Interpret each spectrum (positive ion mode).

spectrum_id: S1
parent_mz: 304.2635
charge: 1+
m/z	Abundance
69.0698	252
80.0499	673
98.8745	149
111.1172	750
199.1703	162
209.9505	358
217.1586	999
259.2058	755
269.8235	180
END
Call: Composition C20H34NO+; not identified further. Elutes at 19.0 min. Collision energy 30.
Fragment ions: 259.2058 C18H27O+ (loss of C2H7N); 217.1586 C15H21O+ (loss of C5H13N); 111.1172 C8H15+; 80.0499 C5H6N+; 69.0698 C5H9+

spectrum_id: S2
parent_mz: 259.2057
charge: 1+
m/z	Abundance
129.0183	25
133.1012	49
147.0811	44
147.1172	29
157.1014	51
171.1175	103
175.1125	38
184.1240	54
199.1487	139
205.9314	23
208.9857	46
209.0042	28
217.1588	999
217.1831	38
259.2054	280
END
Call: Composition C18H27O+; not identified further. Elutes at 19.1 min. Collision energy 30.
Fragment ions: 259.2054 C18H27O+ precursor; 217.1588 C15H21O+ (loss of C3H6); 199.1487 C15H19+ (loss of C3H8O); 171.1175 C13H15+ (loss of C5H12O); 157.1014 C12H13+; 147.0811 C10H11O+; 133.1012 C10H13+

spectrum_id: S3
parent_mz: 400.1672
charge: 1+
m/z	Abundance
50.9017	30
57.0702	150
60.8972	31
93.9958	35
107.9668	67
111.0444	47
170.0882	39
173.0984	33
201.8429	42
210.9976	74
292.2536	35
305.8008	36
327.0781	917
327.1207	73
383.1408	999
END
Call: Composition C22H27NO4P+; not identified further. This ion alone may not settle the call. Elutes at 19.2 min. Collision energy 30.
Fragment ions: 383.1408 C22H24O4P+ (loss of NH3); 327.0781 C18H16O4P+ (loss of C4H11N); 57.0702 C4H9+

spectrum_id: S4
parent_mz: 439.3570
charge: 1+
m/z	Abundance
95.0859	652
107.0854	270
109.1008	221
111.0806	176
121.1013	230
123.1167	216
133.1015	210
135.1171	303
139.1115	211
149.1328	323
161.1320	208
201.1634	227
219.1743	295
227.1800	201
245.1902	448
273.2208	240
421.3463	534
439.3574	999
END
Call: Composition C30H47O2+; not identified further. Elutes at 19.3 min. Collision energy 30.
Fragment ions: 439.3574 C30H47O2+ precursor; 421.3463 C30H45O+ (loss of H2O); 273.2208 C19H29O+; 245.1902 C17H25O+; 227.1800 C17H23+; 219.1743 C15H23O+; 201.1634 C15H21+; 161.1320 C12H17+; 149.1328 C11H17+; 139.1115 C9H15O+; 135.1171 C10H15+; 133.1015 C10H13+; 123.1167 C9H15+; 121.1013 C9H13+; 111.0806 C7H11O+; 109.1008 C8H13+; 107.0854 C8H11+; 95.0859 C7H11+

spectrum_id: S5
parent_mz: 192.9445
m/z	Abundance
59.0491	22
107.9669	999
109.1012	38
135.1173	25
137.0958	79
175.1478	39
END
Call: Unknown. Elutes at 19.3 min. Collision energy 30.

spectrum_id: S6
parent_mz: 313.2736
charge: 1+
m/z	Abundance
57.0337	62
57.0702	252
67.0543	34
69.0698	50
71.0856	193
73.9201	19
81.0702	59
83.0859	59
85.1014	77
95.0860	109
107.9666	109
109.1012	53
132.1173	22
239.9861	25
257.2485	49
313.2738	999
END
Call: Composition C19H37O3+; not identified further. Elutes at 19.4 min. Collision energy 30.
Fragment ions: 313.2738 C19H37O3+ precursor; 257.2485 C16H33O2+ (loss of C3H4O); 109.1012 C8H13+; 95.0860 C7H11+; 85.1014 C6H13+; 83.0859 C6H11+; 81.0702 C6H9+; 71.0856 C5H11+; 69.0698 C5H9+; 67.0543 C5H7+; 57.0702 C4H9+; 57.0337 C3H5O+

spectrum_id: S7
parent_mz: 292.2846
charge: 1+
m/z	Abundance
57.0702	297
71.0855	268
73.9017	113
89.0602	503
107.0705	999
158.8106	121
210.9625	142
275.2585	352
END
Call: Composition C16H38NO3+; not identified further. Likely class: Organooxygen compounds. Elutes at 19.4 min. Collision energy 30.
Fragment ions: 275.2585 C16H35O3+ (loss of NH3); 107.0705 C4H11O3+; 71.0855 C5H11+; 57.0702 C4H9+
Ranked candidates for C16H34O3 [M+NH4]+: 2-(2-dodecoxyethoxy)ethanol, CCCCCCCCCCCCOCCOCCO: 0.53; 2-[2-(10-methylundecoxy)ethoxy]ethanol, CC(C)CCCCCCCCCOCCOCCO: 0.04; 2-[2-(9-methylundecoxy)ethoxy]ethanol, CCC(C)CCCCCCCCOCCOCCO: 0.03; other: 0.40

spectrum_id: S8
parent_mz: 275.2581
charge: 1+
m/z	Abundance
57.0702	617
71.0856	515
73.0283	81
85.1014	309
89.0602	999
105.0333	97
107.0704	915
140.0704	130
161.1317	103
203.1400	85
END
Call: Composition C16H35O3+; not identified further. Likely class: Organooxygen compounds. Elutes at 19.4 min. Collision energy 30.
Fragment ions: 107.0704 C4H11O3+; 85.1014 C6H13+; 73.0283 C3H5O2+; 71.0856 C5H11+; 57.0702 C4H9+

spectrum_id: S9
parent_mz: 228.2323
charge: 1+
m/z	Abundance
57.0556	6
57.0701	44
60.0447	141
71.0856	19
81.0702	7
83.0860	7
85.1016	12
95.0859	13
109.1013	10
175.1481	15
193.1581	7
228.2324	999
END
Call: Composition C14H30NO+; not identified further. Elutes at 19.4 min. Collision energy 30.
Fragment ions: 228.2324 C14H30NO+ precursor; 109.1013 C8H13+; 95.0859 C7H11+; 85.1016 C6H13+; 83.0860 C6H11+; 81.0702 C6H9+; 71.0856 C5H11+; 60.0447 C2H6NO+; 57.0701 C4H9+
Ranked candidates for C14H29NO [M+H]+: N-dodecylacetamide, CCCCCCCCCCCCNC(C)=O: 0.13; other: 0.87

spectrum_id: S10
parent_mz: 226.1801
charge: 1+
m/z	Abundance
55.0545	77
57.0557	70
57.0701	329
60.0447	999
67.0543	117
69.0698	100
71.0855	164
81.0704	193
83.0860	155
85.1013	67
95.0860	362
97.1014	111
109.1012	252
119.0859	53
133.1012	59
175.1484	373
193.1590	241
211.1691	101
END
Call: Composition C13H24NO2+; not identified further. Elutes at 19.5 min. Collision energy 30.
Fragment ions: 133.1012 C10H13+ (loss of C3H11NO2); 119.0859 C9H11+; 109.1012 C8H13+; 97.1014 C7H13+; 95.0860 C7H11+; 85.1013 C6H13+; 83.0860 C6H11+; 81.0704 C6H9+; 71.0855 C5H11+; 69.0698 C5H9+; 67.0543 C5H7+; 60.0447 C2H6NO+; 57.0701 C4H9+; 55.0545 C4H7+

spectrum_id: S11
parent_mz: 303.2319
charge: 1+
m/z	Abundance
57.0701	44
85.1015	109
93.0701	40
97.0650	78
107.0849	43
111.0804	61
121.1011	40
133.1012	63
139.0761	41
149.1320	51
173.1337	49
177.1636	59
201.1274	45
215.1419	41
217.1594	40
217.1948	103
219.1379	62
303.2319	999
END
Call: Composition C20H31O2+; not identified further. Elutes at 19.5 min. Collision energy 30.
Fragment ions: 303.2319 C20H31O2+ precursor; 219.1379 C14H19O2+ (loss of C6H12); 217.1948 C16H25+ (loss of C4H6O2); 217.1594 C15H21O+ (loss of C5H10O); 201.1274 C14H17O+; 177.1636 C13H21+; 173.1337 C13H17+; 149.1320 C11H17+; 139.0761 C8H11O2+; 133.1012 C10H13+; 121.1011 C9H13+; 111.0804 C7H11O+; 107.0849 C8H11+; 97.0650 C6H9O+; 93.0701 C7H9+; 85.1015 C6H13+; 57.0701 C4H9+

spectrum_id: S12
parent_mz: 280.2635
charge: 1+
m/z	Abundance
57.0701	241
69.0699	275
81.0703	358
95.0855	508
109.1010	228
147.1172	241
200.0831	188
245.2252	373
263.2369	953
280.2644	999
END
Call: Composition C18H34NO+; not identified further. Elutes at 19.6 min. Collision energy 30.
Fragment ions: 280.2644 C18H34NO+ precursor; 263.2369 C18H31O+ (loss of NH3); 147.1172 C11H15+; 109.1010 C8H13+; 95.0855 C7H11+; 81.0703 C6H9+; 69.0699 C5H9+; 57.0701 C4H9+

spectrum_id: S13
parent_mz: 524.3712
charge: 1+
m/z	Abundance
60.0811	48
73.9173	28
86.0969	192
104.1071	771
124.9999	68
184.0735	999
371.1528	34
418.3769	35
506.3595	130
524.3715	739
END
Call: Level 3: LPC 18:0 | C26H54NO7P | [M+H]+. The spectrum gives chain length, not branching or attachment site. Elutes at 19.6 min. Collision energy 30.
Fragment ions: 524.3715 C26H55NO7P+ precursor; 506.3595 C26H53NO6P+ (loss of H2O); 184.0735 C5H15NO4P+; 124.9999 C2H6O4P+; 104.1071 C5H14NO+; 86.0969 C5H12N+; 60.0811 C3H10N+

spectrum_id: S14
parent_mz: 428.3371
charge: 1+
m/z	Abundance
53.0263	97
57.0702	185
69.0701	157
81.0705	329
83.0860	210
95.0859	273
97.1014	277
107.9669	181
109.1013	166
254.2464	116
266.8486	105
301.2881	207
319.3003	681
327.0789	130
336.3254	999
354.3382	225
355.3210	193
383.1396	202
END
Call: Composition C24H46NO5+; not identified further. Elutes at 19.7 min. Collision energy 30.
Fragment ions: 355.3210 C22H43O3+ (loss of C2H3NO2); 354.3382 C22H44NO2+ (loss of C2H2O3); 336.3254 C22H42NO+ (loss of C2H4O4); 319.3003 C22H39O+; 109.1013 C8H13+; 97.1014 C7H13+; 95.0859 C7H11+; 83.0860 C6H11+; 81.0705 C6H9+; 69.0701 C5H9+; 57.0702 C4H9+

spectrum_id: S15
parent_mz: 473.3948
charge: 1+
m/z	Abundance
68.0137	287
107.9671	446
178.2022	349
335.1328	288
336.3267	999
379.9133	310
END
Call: Unknown. Elutes at 19.7 min. Collision energy 30.

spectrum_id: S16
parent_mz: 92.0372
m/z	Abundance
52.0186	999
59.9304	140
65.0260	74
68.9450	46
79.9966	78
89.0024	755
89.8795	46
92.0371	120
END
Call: Not annotated. Elutes at 19.7 min. Collision energy 30.

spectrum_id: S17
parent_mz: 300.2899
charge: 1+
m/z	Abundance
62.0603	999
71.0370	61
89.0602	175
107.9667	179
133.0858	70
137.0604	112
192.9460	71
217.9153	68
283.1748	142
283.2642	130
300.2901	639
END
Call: Fragments are those of a N-acylethanolamine. Mass fits NAE 16:0, C18H37NO2, as [M+H]+. Branching and the place of the chain on the backbone are not determined. Elutes at 19.7 min. Collision energy 30.
Fragment ions: 300.2901 C18H38NO2+ precursor; 283.2642 C18H35O2+ (loss of NH3); 62.0603 C2H8NO+

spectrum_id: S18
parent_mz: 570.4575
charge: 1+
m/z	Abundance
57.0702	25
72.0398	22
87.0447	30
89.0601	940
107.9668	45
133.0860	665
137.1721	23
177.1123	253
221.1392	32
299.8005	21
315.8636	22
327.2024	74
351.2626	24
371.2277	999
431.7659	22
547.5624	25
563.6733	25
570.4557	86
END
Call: C29H64NO9+; most likely C29H60O9 as [M+NH4]+. No structure assigned. Likely class: Organooxygen compounds. Elutes at 19.8 min. Collision energy 30.
Fragment ions: 570.4557 C29H64NO9+ precursor; 371.2277 C16H35O9+; 327.2024 C14H31O8+; 177.1123 C8H17O4+; 133.0860 C6H13O3+; 89.0601 C4H9O2+
Ranked candidates for C29H60O9 [M+NH4]+: CCCCCCCCCCCC(C)OCCOCCOCCOCCOCCOCCOCCOCCO: 0.26; CCCCCCCCCCCCCOCCOCCOCCOCCOCCOCCOCCOCCO: 0.14; CCCCCCCCCCC(CC)OCCOCCOCCOCCOCCOCCOCCOCCO (in silico): 0.04; CCCCCCC(CCCCCC)OCCOCCOCCOCCOCCOCCOCCOCCO (in silico): 0.03; other: 0.53

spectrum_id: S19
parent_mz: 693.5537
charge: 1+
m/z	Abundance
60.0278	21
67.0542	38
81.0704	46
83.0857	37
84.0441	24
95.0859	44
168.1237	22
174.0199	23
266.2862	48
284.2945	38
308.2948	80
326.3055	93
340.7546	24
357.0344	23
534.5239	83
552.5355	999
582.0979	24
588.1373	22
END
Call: C37H78N2O7P+; most likely C37H77N2O7P as [M+H]+. No structure assigned. Elutes at 19.9 min. Collision energy 30.
Fragment ions: 552.5355 C35H70NO3+; 534.5239 C35H68NO2+; 326.3055 C20H40NO2+; 308.2948 C20H38NO+; 95.0859 C7H11+; 81.0704 C6H9+

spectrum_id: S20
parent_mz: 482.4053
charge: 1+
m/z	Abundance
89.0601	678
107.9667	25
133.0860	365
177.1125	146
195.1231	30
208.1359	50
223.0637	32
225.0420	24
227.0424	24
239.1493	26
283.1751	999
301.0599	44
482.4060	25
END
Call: C25H56NO7+; most likely C25H52O7 as [M+NH4]+. No structure assigned. Likely class: Organooxygen compounds. Elutes at 19.9 min. Collision energy 30.
Fragment ions: 482.4060 C25H56NO7+ precursor; 283.1751 C12H27O7+
Ranked candidates for C25H52O7 [M+NH4]+: CCCCCCCCCCCCCOCCOCCOCCOCCOCCOCCO: 0.28; CCCCCCCCCCCC(C)OCCOCCOCCOCCOCCOCCO (in silico): 0.06; other: 0.66

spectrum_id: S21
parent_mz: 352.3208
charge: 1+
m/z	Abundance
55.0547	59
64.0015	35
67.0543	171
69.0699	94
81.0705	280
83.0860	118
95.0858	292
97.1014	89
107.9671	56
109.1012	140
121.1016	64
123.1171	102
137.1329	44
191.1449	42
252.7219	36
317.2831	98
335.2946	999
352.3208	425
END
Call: Composition C22H42NO2+; not identified further. Likely class: Fatty Acyls. Elutes at 19.9 min. Collision energy 30.
Fragment ions: 352.3208 C22H42NO2+ precursor; 335.2946 C22H39O2+ (loss of NH3); 137.1329 C10H17+; 123.1171 C9H15+; 121.1016 C9H13+; 109.1012 C8H13+; 97.1014 C7H13+; 95.0858 C7H11+; 83.0860 C6H11+; 81.0705 C6H9+; 69.0699 C5H9+; 67.0543 C5H7+; 55.0547 C4H7+

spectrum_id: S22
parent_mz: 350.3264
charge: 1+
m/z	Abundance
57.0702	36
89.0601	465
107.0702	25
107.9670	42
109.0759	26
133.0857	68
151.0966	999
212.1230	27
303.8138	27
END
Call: C19H44NO4+; most likely C19H40O4 as [M+NH4]+. No structure assigned. Likely class: Organooxygen compounds. Elutes at 20.0 min. Collision energy 30.
Fragment ions: 151.0966 C6H15O4+
Ranked candidates for C19H40O4 [M+NH4]+: 2-[2-(2-tridecoxyethoxy)ethoxy]ethanol, CCCCCCCCCCCCCOCCOCCOCCO: 0.50; 2-[2-(2-tridecan-2-yloxyethoxy)ethoxy]ethanol, CCCCCCCCCCCC(C)OCCOCCOCCO: 0.09; other: 0.41

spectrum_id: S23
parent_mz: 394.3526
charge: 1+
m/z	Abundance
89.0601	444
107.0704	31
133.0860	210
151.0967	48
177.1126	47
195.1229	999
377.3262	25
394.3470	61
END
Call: C21H48NO5+; most likely C21H44O5 as [M+NH4]+. No structure assigned. Likely class: Organooxygen compounds. Elutes at 20.1 min. Collision energy 30.
Fragment ions: 195.1229 C8H19O5+; 151.0967 C6H15O4+
Ranked candidates for C21H44O5 [M+NH4]+: 2-[2-[2-(2-tridecoxyethoxy)ethoxy]ethoxy]ethanol, CCCCCCCCCCCCCOCCOCCOCCOCCO: 0.13; 2-[2-[2-(2-tridecan-7-yloxyethoxy)ethoxy]ethoxy]ethanol, CCCCCCC(CCCCCC)OCCOCCOCCOCCO: 0.06; CCCCCCCCCCCC(C)OCCOCCOCCOCCO (in silico): 0.04; other: 0.77

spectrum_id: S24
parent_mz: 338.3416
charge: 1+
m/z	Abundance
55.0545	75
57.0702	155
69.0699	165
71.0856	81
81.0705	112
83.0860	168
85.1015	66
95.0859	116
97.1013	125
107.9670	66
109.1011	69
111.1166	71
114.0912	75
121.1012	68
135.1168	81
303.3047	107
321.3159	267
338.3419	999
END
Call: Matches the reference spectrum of FA 22:1 amide: C22H43NO, ion [M+H]+. (fatty acid amide). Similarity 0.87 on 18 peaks. Elutes at 20.1 min. Collision energy 30.
Fragment ions: 338.3419 C22H44NO+ precursor; 321.3159 C22H41O+ (loss of NH3); 303.3047 C22H39+ (loss of H2O + NH3); 135.1168 C10H15+; 121.1012 C9H13+; 114.0912 C6H12NO+; 111.1166 C8H15+; 109.1011 C8H13+; 97.1013 C7H13+; 95.0859 C7H11+; 83.0860 C6H11+; 81.0705 C6H9+; 71.0856 C5H11+; 69.0699 C5H9+; 57.0702 C4H9+; 55.0545 C4H7+

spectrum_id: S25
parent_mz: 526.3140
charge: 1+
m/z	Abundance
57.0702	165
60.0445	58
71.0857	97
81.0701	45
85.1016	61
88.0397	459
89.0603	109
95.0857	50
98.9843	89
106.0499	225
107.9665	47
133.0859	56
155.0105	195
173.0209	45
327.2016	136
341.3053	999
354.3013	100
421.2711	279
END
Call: C24H48NO9P, [M+H]+: LPS 18:0 or an isomer (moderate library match). Branching and the place of the chain on the backbone are not determined. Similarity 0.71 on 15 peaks. Elutes at 20.2 min. Collision energy 30.
Fragment ions: 421.2711 C21H42O6P+; 354.3013 C21H40NO3+; 341.3053 C21H41O3+; 173.0209 C3H10O6P+; 155.0105 C3H8O5P+; 133.0859 C6H13O3+; 106.0499 C3H8NO3+; 98.9843 H4O4P+; 95.0857 C7H11+

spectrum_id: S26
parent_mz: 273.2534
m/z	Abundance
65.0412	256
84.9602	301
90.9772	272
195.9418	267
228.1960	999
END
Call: Not annotated. Elutes at 20.2 min. Collision energy 30.

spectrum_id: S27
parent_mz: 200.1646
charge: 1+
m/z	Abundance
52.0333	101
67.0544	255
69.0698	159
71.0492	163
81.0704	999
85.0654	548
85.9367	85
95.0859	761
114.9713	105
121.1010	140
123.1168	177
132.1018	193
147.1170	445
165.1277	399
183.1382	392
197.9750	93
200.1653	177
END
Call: Composition C11H22NO2+; not identified further. Elutes at 20.4 min. Collision energy 30.
Fragment ions: 200.1653 C11H22NO2+ precursor; 183.1382 C11H19O2+ (loss of NH3); 165.1277 C11H17O+ (loss of H2O + NH3); 147.1170 C11H15+ (loss of 2 H2O + NH3); 132.1018 C6H14NO2+ (loss of C5H8); 123.1168 C9H15+ (loss of C2H7NO2); 121.1010 C9H13+ (loss of C2H9NO2); 95.0859 C7H11+; 85.0654 C5H9O+; 81.0704 C6H9+; 71.0492 C4H7O+; 69.0698 C5H9+; 67.0544 C5H7+

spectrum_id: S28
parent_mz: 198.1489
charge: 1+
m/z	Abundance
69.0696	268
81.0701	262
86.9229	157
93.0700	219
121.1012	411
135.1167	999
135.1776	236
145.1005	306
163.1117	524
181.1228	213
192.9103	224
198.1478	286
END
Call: Composition C11H20NO2+; not identified further. Likely class: Lactones. Elutes at 20.4 min. Collision energy 30.
Fragment ions: 198.1478 C11H20NO2+ precursor; 181.1228 C11H17O2+ (loss of NH3); 163.1117 C11H15O+ (loss of H2O + NH3); 145.1005 C11H13+ (loss of 2 H2O + NH3); 135.1167 C10H15+ (loss of CH5NO2); 121.1012 C9H13+ (loss of C2H7NO2); 93.0700 C7H9+; 81.0701 C6H9+; 69.0696 C5H9+

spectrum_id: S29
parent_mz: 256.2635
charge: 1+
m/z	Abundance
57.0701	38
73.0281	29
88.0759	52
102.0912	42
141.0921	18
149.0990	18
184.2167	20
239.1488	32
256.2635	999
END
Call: Composition C16H34NO+; not identified further. Elutes at 20.6 min. Collision energy 30.
Fragment ions: 256.2635 C16H34NO+ precursor; 102.0912 C5H12NO+; 88.0759 C4H10NO+; 57.0701 C4H9+
Ranked candidates for C16H33NO [M+H]+: 4-Dodecylmorpholine, CCCCCCCCCCCCN1CCOCC1: 0.37; Palmitamide, CCCCCCCCCCCCCCCC(N)=O: 0.14; other: 0.49

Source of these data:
Mass spectrometer: Thermo Q Exactive Orbitrap
Run type: pooled QC
Run details: chromatography: Reversed phase; Thermo Hypersil GOLD aQ (100 x 2.1mm,1.9um); material: Feces
Title: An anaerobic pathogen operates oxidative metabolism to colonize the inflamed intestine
